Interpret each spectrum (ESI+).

{"spectrum_id": 1, "precursor_charge": "1+", "precursor_mz": 425.1921, "ms2": [[305.150, 100, "C16H21N2O4+"], [389.171, 73, "C20H25N2O6+ (2 H2O lost)"], [112.076, 60, "C6H10NO+"], [425.192, 48, "C20H29N2O8+ (precursor)"], [263.139, 43, "C14H19N2O3+"], [390.174, 13], [129.102, 12], [306.154, 11], [136.076, 10, "C8H10NO+"], [232.118, 9, "C10H18NO5+"], [213.124, 7, "C10H17N2O3+"], [166.086, 7, "C9H12NO2+"], [120.081, 6], [407.181, 5, "C20H27N2O7+ (H2O lost)"], [341.151, 5, "C19H21N2O4+ (CH8O4 lost)"], [214.108, 5, "C10H16NO4+"], [215.140, 5, "C10H19N2O3+"], [259.145, 5, "C15H19N2O2+"], [208.097, 5, "C11H14NO3+"], [116.071, 5, "C5H10NO2+"], [156.077, 5], [264.143, 4], [249.160, 4, "C14H21N2O2+"], [328.139, 4, "C15H22NO7+ (C5H7NO lost)"], [130.086, 4], [287.139, 4], [110.071, 4], [361.020, 4]]}
-> Likely formula C20H28N2O8 ([M+H]+, ion C20H29N2O8+). Class: Carboxylic acids and derivatives. Estimated probability 0.99. Retention 114 s.

{"spectrum_id": 2, "precursor_charge": "1+", "precursor_mz": 302.1500, "ms2": [[302.150, 100, "C16H20N3O3+ (precursor)"], [130.065, 92, "C9H8N+"], [158.097, 58, "C11H12N+"], [205.097, 45, "C11H13N2O2+ (C5H7NO lost)"], [188.071, 28, "C11H10NO2+"], [148.061, 25], [128.107, 15, "C7H14NO+"], [157.134, 12], [144.102, 11, "C7H14NO2+"], [143.118, 10, "C7H15N2O+"], [129.102, 9], [284.103, 8], [285.123, 8, "C16H17N2O3+ (NH3 lost)"], [126.091, 7, "C7H12NO+"], [170.060, 7, "C11H8NO+"], [257.186, 6], [171.077, 6, "C7H11N2O3+"], [170.096, 6, "C12H12N+"], [185.108, 6, "C12H13N2+"], [120.081, 6], [184.076, 6, "C12H10NO+"], [131.069, 6], [125.071, 5, "C6H9N2O+"], [256.145, 5, "C15H18N3O+ (CH2O2 lost)"], [159.092, 5, "C10H11N2+"], [158.118, 5, "C8H16NO2+"], [159.099, 4], [156.102, 4, "C8H14NO2+"]]}
-> Likely formula C16H19N3O3 ([M+H]+, ion C16H20N3O3+). Estimated probability 0.95. Retention 116 s.
Chance of each structure for C16H19N3O3 [M+H]+: 0.11 prolyltryptophan, O=C(O)C(Cc1c[nH]c2ccccc12)NC(=O)C1CCCN1; 0.89 something else

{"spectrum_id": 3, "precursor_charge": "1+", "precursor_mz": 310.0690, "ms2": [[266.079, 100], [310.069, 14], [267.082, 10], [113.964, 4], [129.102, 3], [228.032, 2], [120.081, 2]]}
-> No confident match or formula. Retention 117 s.

{"spectrum_id": 4, "precursor_charge": "1+", "precursor_mz": 604.2839, "ms2": [[374.120, 100, "C14H20N3O9+"], [243.134, 93, "C11H19N2O4+"], [245.077, 81, "C9H13N2O6+"], [604.284, 46, "C25H42N5O12+ (precursor)"], [344.146, 45, "C14H22N3O7+"], [215.103, 44, "C9H15N2O4+"], [316.151, 42, "C13H22N3O6+"], [217.082, 34, "C8H13N2O5+"], [473.189, 33, "C19H29N4O10+"], [261.145, 23, "C11H21N2O5+"], [132.102, 21, "C6H14NO2+"], [427.183, 19], [326.135, 19, "C14H20N3O6+"], [487.204, 18, "C20H31N4O10+"], [356.109, 17, "C14H18N3O8+"], [199.071, 16, "C8H11N2O4+"], [102.055, 16, "C4H8NO2+"], [505.214, 15, "C20H33N4O11+ (C5H9NO lost)"], [129.102, 15], [259.093, 14, "C10H15N2O6+"], [298.140, 14, "C13H20N3O5+"], [375.124, 14], [197.129, 12, "C10H17N2O2+"], [229.118, 12, "C10H17N2O4+"], [445.193, 12, "C18H29N4O9+"], [491.198, 10, "C19H31N4O11+"], [169.097, 10, "C8H13N2O2+"], [327.120, 9, "C14H19N2O7+"]]}
-> Likely formula C25H41N5O12 ([M+H]+, ion C25H42N5O12+). Class: Carboxylic acids and derivatives. Estimated probability 1.00. Retention 117 s.

{"spectrum_id": 5, "precursor_charge": "1+", "precursor_mz": 324.1921, "ms2": [[209.129, 100, "C11H17N2O2+"], [153.139, 77, "C9H17N2+"], [181.134, 67, "C10H17N2O+"], [128.071, 11, "C6H10NO2+"], [227.139, 7, "C11H19N2O3+ (C5H7NO lost)"], [210.132, 7], [324.189, 6, "C16H26N3O4+ (precursor)"], [154.142, 5], [130.086, 5, "C6H12NO2+"], [120.081, 4], [182.137, 4], [211.069, 4], [129.102, 4], [234.160, 4], [296.208, 3], [264.135, 3], [136.076, 2], [192.150, 2], [261.065, 2]]}
-> Likely formula C16H25N3O4 ([M+H]+, ion C16H26N3O4+). Class: Carboxylic acids and derivatives. Estimated probability 0.98. Retention 117 s.

{"spectrum_id": 6, "precursor_charge": "1+", "precursor_mz": 399.2605, "ms2": [[129.102, 100], [244.166, 36, "C11H22N3O3+"], [399.260, 16, "C19H35N4O5+ (precursor)"], [213.124, 8, "C10H17N2O3+"], [226.155, 6, "C11H20N3O2+"], [116.071, 6, "C5H10NO2+"], [147.113, 5, "C6H15N2O2+"], [130.106, 4], [245.169, 3], [187.108, 3], [213.160, 3], [173.092, 2], [110.071, 2], [128.107, 2], [364.177, 2]]}
-> Likely formula C19H34N4O5 ([M+H]+, ion C19H35N4O5+). Estimated probability 0.93. Retention 118 s.

{"spectrum_id": 7, "precursor_charge": "1+", "precursor_mz": 360.1555, "ms2": [[158.097, 100, "C11H12N+"], [343.129, 16, "C18H19N2O5+ (NH3 lost)"], [185.056, 14, "C7H9N2O4+"], [185.108, 13, "C12H13N2+"], [184.076, 9, "C12H10NO+"], [215.139, 9], [360.156, 9, "C18H22N3O5+ (precursor)"], [203.066, 8, "C7H11N2O5+"], [170.097, 8, "C12H12N+"], [129.102, 8], [148.061, 8, "C5H10NO4+"], [168.081, 8, "C12H10N+"], [196.076, 7, "C13H10NO+"], [159.100, 7], [197.129, 5, "C10H17N2O2+"], [317.113, 5, "C16H17N2O5+ (C2H5N lost)"], [219.134, 4], [189.087, 4, "C7H13N2O4+"], [132.102, 4], [118.086, 4], [261.145, 4], [170.060, 3], [130.050, 3], [159.092, 3], [187.123, 3], [310.224, 3], [116.071, 2], [201.123, 2]]}
-> Likely formula C18H21N3O5 ([M+H]+, ion C18H22N3O5+). Estimated probability 0.98. Retention 120 s.
Chance of each structure for C18H21N3O5 [M+H]+: 0.14 CC1NC(C(=O)NC(CCC(=O)O)C(=O)O)Cc2c1[nH]c1ccccc21 (in silico); 0.86 something else

{"spectrum_id": 8, "precursor_charge": "1+", "precursor_mz": 305.1490, "ms2": [[112.076, 100, "C6H10NO+"], [305.148, 42, "C16H21N2O4+ (precursor)"], [208.097, 17, "C11H14NO3+ (C5H7NO lost)"], [259.144, 12, "C15H19N2O2+ (CH2O2 lost)"], [287.139, 5, "C16H19N2O3+ (H2O lost)"], [113.079, 4], [241.119, 3], [146.097, 2]]}
-> Likely formula C16H20N2O4 ([M+H]+, ion C16H21N2O4+). Estimated probability 0.97. Retention 121 s.
Chance of each structure for C16H20N2O4 [M+H]+: 0.23 CC(=O)N1CCCC1C(=O)NC(Cc1ccccc1)C(=O)O; 0.04 CC(=O)NC(Cc1ccccc1)C(=O)N1CCCC1C(=O)O; 0.73 something else

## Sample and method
Species: Variovorax sp. GV035
Instrument: Q Exactive
Preparation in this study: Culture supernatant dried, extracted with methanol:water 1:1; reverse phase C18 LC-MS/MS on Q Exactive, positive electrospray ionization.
Material: culture supernatant
Medium: R2A
Method: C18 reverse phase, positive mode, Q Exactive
Extract: methanol-water (1:1)
Strain: Variovorax sp. GV035
Data set: Populus trees 153 microbial isolates
